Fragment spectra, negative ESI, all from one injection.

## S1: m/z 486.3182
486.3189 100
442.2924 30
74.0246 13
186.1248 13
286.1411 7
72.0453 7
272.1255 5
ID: C24H44N3O7-; most likely C24H45N3O7 as [M-H]-. No structure assigned. Class: Polypeptides.
Candidates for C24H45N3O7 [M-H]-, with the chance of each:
  CCCCCCCCCCC(O)CC(=O)NC(C(=O)NC(C(=O)NCC(=O)O)C(C)C)C(C)O (in silico) 6%
  CCCCCCCCCCC(O)CC(=O)NCC(=O)NC(C(=O)NC(C(=O)O)C(C)O)C(C)C (in silico) 5%
  CCCCCCCCCCC(O)CC(=O)NC(C(=O)NC(C(=O)NCC(=O)O)C(C)O)C(C)C (in silico) 4%
  something else 85%
Annotated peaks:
  72.0453 = C3H6NO-
  74.0246 = C2H4NO2-
  186.1248 = C8H16N3O2-
  272.1255 = C11H18N3O5-
  286.1411 = C12H20N3O5-
  442.2924 = C22H40N3O6- (C2H4O lost)
  486.3189 = precursor

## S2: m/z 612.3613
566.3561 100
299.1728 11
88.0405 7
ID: Composition C29H50N5O9-; not identified further. Class: Peptidomimetics.
Annotated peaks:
  88.0405 = C3H6NO2-
  299.1728 = C13H23N4O4-
  566.3561 = C28H48N5O7- (CH2O2 lost)

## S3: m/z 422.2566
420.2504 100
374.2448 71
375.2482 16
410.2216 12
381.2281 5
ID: Unknown.

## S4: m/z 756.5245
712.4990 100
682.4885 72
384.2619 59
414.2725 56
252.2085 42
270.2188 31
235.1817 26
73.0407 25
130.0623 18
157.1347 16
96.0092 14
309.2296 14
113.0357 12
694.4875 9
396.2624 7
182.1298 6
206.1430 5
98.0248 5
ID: Composition C37H70N7O9-; not identified further.
Annotated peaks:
  73.0407 = C2H5N2O-
  96.0092 = C4H2NO2-
  98.0248 = C4H4NO2-
  113.0357 = C4H5N2O2-
  130.0623 = C4H8N3O2-
  157.1347 = C8H17N2O-
  182.1298 = C9H16N3O-
  235.1817 = C14H23N2O-
  252.2085 = C14H26N3O-
  270.2188 = C14H28N3O2-
  309.2296 = C16H29N4O2-
  384.2619 = C18H34N5O4-
  396.2624 = C19H34N5O4-
  414.2725 = C19H36N5O5-
  682.4885 = C34H64N7O7- (C3H6O2 lost)
  694.4875 = C35H64N7O7- (C2H6O2 lost)
  712.4990 = C35H66N7O8- (C2H4O lost)

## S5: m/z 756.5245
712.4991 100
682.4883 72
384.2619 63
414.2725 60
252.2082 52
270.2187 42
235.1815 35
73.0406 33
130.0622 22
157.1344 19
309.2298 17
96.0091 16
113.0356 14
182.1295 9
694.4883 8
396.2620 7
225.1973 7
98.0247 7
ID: Composition C37H70N7O9-; not identified further.
Annotated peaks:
  73.0406 = C2H5N2O-
  96.0091 = C4H2NO2-
  98.0247 = C4H4NO2-
  113.0356 = C4H5N2O2-
  130.0622 = C4H8N3O2-
  157.1344 = C8H17N2O-
  182.1295 = C9H16N3O-
  225.1973 = C13H25N2O-
  235.1815 = C14H23N2O-
  252.2082 = C14H26N3O-
  270.2187 = C14H28N3O2-
  309.2298 = C16H29N4O2-
  384.2619 = C18H34N5O4-
  396.2620 = C19H34N5O4-
  414.2725 = C19H36N5O5-
  682.4883 = C34H64N7O7- (C3H6O2 lost)
  694.4883 = C35H64N7O7- (C2H6O2 lost)
  712.4991 = C35H66N7O8- (C2H4O lost)

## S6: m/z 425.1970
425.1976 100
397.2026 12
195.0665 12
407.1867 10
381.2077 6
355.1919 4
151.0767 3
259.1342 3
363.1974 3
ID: C25H29O6-; most likely C25H30O6 as [M-H]-. No structure assigned.
Candidates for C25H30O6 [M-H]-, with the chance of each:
  andilesin D, CC12CC34CCC5C(C)(C)OC(=O)C=CC5(C)C3CC(C)(C1=O)C41COC(=O)C1C2=O 7%
  Emeridone D, CC12C=C3C(=O)OCC34C(C)(C1=O)C1OC3CC(=O)C(C)(C)C5CCC4(C2)C1(O)C35C 4%
  chrodrimanin T, CC1OC(=O)c2c(O)cc3c(c2C1O)CC1C(C)(CCC2C(C)(C)C(=O)C=CC12C)O3 3%
  something else 86%
Annotated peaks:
  151.0767 = C9H11O2-
  195.0665 = C10H11O4-
  259.1342 = C16H19O3-
  355.1919 = C22H27O4- (C3H2O2 lost)
  363.1974 = C24H27O3- (CH2O3 lost)
  381.2077 = C24H29O4- (CO2 lost)
  397.2026 = C24H29O5- (CO lost)
  407.1867 = C25H27O5- (H2O lost)
  425.1976 = precursor

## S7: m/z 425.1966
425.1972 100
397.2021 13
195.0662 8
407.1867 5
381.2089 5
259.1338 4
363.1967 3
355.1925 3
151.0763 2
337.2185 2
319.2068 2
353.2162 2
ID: C25H29O6-; most likely C25H30O6 as [M-H]-. No structure assigned.
Candidates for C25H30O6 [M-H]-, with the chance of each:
  andilesin D, CC12CC34CCC5C(C)(C)OC(=O)C=CC5(C)C3CC(C)(C1=O)C41COC(=O)C1C2=O 7%
  Emeridone D, CC12C=C3C(=O)OCC34C(C)(C1=O)C1OC3CC(=O)C(C)(C)C5CCC4(C2)C1(O)C35C 4%
  chrodrimanin T, CC1OC(=O)c2c(O)cc3c(c2C1O)CC1C(C)(CCC2C(C)(C)C(=O)C=CC12C)O3 3%
  something else 86%
Annotated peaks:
  151.0763 = C9H11O2-
  195.0662 = C10H11O4-
  259.1338 = C16H19O3-
  319.2068 = C23H27O-
  337.2185 = C23H29O2- (C2O4 lost)
  355.1925 = C22H27O4- (C3H2O2 lost)
  363.1967 = C24H27O3- (CH2O3 lost)
  397.2021 = C24H29O5- (CO lost)
  407.1867 = C25H27O5- (H2O lost)
  425.1972 = precursor

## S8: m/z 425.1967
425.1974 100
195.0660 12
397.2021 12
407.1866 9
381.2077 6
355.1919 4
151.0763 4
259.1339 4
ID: C25H29O6-; most likely C25H30O6 as [M-H]-. No structure assigned.
Candidates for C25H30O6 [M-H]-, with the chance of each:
  andilesin D, CC12CC34CCC5C(C)(C)OC(=O)C=CC5(C)C3CC(C)(C1=O)C41COC(=O)C1C2=O 7%
  Emeridone D, CC12C=C3C(=O)OCC34C(C)(C1=O)C1OC3CC(=O)C(C)(C)C5CCC4(C2)C1(O)C35C 4%
  chrodrimanin T, CC1OC(=O)c2c(O)cc3c(c2C1O)CC1C(C)(CCC2C(C)(C)C(=O)C=CC12C)O3 3%
  something else 86%
Annotated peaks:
  151.0763 = C9H11O2-
  195.0660 = C10H11O4-
  259.1339 = C16H19O3-
  355.1919 = C22H27O4- (C3H2O2 lost)
  381.2077 = C24H29O4- (CO2 lost)
  397.2021 = C24H29O5- (CO lost)
  407.1866 = C25H27O5- (H2O lost)
  425.1974 = precursor

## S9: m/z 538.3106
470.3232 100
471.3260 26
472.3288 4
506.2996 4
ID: Composition C25H45N3NaO8-; not identified further. This ion alone may not settle the call.
Annotated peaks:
  470.3232 = C24H44N3O6- (CHNaO2 lost)

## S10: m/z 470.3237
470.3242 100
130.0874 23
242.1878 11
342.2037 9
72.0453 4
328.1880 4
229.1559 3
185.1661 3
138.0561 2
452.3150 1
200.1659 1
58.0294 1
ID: Composition C24H44N3O6-; not identified further.
Annotated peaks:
  58.0294 = C2H4NO-
  72.0453 = C3H6NO-
  130.0874 = C6H12NO2-
  138.0561 = C7H8NO2-
  185.1661 = C10H21N2O-
  200.1659 = C11H22NO2-
  229.1559 = C11H21N2O3-
  242.1878 = C12H24N3O2-
  328.1880 = C15H26N3O5-
  342.2037 = C16H28N3O5-
  470.3242 = precursor

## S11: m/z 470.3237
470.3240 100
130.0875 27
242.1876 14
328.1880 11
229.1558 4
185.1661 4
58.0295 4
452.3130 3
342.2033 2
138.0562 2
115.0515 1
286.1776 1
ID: Composition C24H44N3O6-; not identified further.
Annotated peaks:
  58.0295 = C2H4NO-
  115.0515 = C4H7N2O2-
  130.0875 = C6H12NO2-
  138.0562 = C7H8NO2-
  185.1661 = C10H21N2O-
  229.1558 = C11H21N2O3-
  242.1876 = C12H24N3O2-
  286.1776 = C13H24N3O4-
  328.1880 = C15H26N3O5-
  342.2033 = C16H28N3O5-
  452.3130 = C24H42N3O5- (H2O lost)
  470.3240 = precursor

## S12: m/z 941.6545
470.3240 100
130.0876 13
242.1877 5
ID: Composition C48H89N6O12-; not identified further. This ion alone may not settle the call.
Annotated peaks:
  130.0876 = C6H12NO2-
  242.1877 = C12H24N3O2-
  470.3240 = C24H44N3O6-

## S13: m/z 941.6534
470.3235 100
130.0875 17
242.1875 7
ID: Composition C48H89N6O12-; not identified further. This ion alone may not settle the call.
Annotated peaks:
  130.0875 = C6H12NO2-
  242.1875 = C12H24N3O2-
  470.3235 = C24H44N3O6-

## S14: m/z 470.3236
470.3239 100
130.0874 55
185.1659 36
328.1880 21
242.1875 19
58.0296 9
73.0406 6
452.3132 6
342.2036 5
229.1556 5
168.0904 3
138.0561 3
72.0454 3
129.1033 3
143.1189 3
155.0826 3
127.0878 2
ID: Composition C24H44N3O6-; not identified further.
Annotated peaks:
  58.0296 = C2H4NO-
  72.0454 = C3H6NO-
  73.0406 = C2H5N2O-
  127.0878 = C6H11N2O-
  129.1033 = C6H13N2O-
  130.0874 = C6H12NO2-
  138.0561 = C7H8NO2-
  143.1189 = C7H15N2O-
  155.0826 = C7H11N2O2-
  185.1659 = C10H21N2O-
  229.1556 = C11H21N2O3-
  242.1875 = C12H24N3O2-
  328.1880 = C15H26N3O5-
  342.2036 = C16H28N3O5-
  452.3132 = C24H42N3O5- (H2O lost)
  470.3239 = precursor

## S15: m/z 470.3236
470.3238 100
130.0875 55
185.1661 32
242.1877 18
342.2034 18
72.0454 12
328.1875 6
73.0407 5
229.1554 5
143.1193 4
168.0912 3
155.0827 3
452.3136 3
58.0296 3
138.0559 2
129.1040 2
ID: Composition C24H44N3O6-; not identified further.
Annotated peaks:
  58.0296 = C2H4NO-
  72.0454 = C3H6NO-
  73.0407 = C2H5N2O-
  129.1040 = C6H13N2O-
  130.0875 = C6H12NO2-
  138.0559 = C7H8NO2-
  143.1193 = C7H15N2O-
  155.0827 = C7H11N2O2-
  185.1661 = C10H21N2O-
  229.1554 = C11H21N2O3-
  242.1877 = C12H24N3O2-
  328.1875 = C15H26N3O5-
  342.2034 = C16H28N3O5-
  452.3136 = C24H42N3O5- (H2O lost)
  470.3238 = precursor

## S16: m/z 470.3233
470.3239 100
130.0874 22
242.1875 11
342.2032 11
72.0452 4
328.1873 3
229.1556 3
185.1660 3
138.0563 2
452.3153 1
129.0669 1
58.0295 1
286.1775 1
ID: Composition C24H44N3O6-; not identified further.
Annotated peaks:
  58.0295 = C2H4NO-
  72.0452 = C3H6NO-
  129.0669 = C5H9N2O2-
  130.0874 = C6H12NO2-
  138.0563 = C7H8NO2-
  185.1660 = C10H21N2O-
  229.1556 = C11H21N2O3-
  242.1875 = C12H24N3O2-
  286.1775 = C13H24N3O4-
  328.1873 = C15H26N3O5-
  342.2032 = C16H28N3O5-
  470.3239 = precursor

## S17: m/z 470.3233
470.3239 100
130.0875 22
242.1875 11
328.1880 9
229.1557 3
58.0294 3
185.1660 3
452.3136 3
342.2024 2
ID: Composition C24H44N3O6-; not identified further.
Annotated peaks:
  58.0294 = C2H4NO-
  130.0875 = C6H12NO2-
  185.1660 = C10H21N2O-
  229.1557 = C11H21N2O3-
  242.1875 = C12H24N3O2-
  328.1880 = C15H26N3O5-
  452.3136 = C24H42N3O5- (H2O lost)
  470.3239 = precursor

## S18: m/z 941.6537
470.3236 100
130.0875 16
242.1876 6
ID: Composition C48H89N6O12-; not identified further. This ion alone may not settle the call.
Annotated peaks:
  130.0875 = C6H12NO2-
  242.1876 = C12H24N3O2-
  470.3236 = C24H44N3O6-

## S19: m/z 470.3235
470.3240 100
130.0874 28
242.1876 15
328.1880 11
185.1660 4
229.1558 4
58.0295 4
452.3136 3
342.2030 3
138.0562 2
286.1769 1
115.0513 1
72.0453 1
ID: Composition C24H44N3O6-; not identified further.
Annotated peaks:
  58.0295 = C2H4NO-
  72.0453 = C3H6NO-
  115.0513 = C4H7N2O2-
  130.0874 = C6H12NO2-
  138.0562 = C7H8NO2-
  185.1660 = C10H21N2O-
  229.1558 = C11H21N2O3-
  242.1876 = C12H24N3O2-
  286.1769 = C13H24N3O4-
  328.1880 = C15H26N3O5-
  342.2030 = C16H28N3O5-
  452.3136 = C24H42N3O5- (H2O lost)
  470.3240 = precursor

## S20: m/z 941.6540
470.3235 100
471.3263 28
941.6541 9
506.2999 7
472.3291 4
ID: Composition C48H89N6O12-; not identified further. This ion alone may not settle the call.
Annotated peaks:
  470.3235 = C24H44N3O6-
  941.6541 = precursor
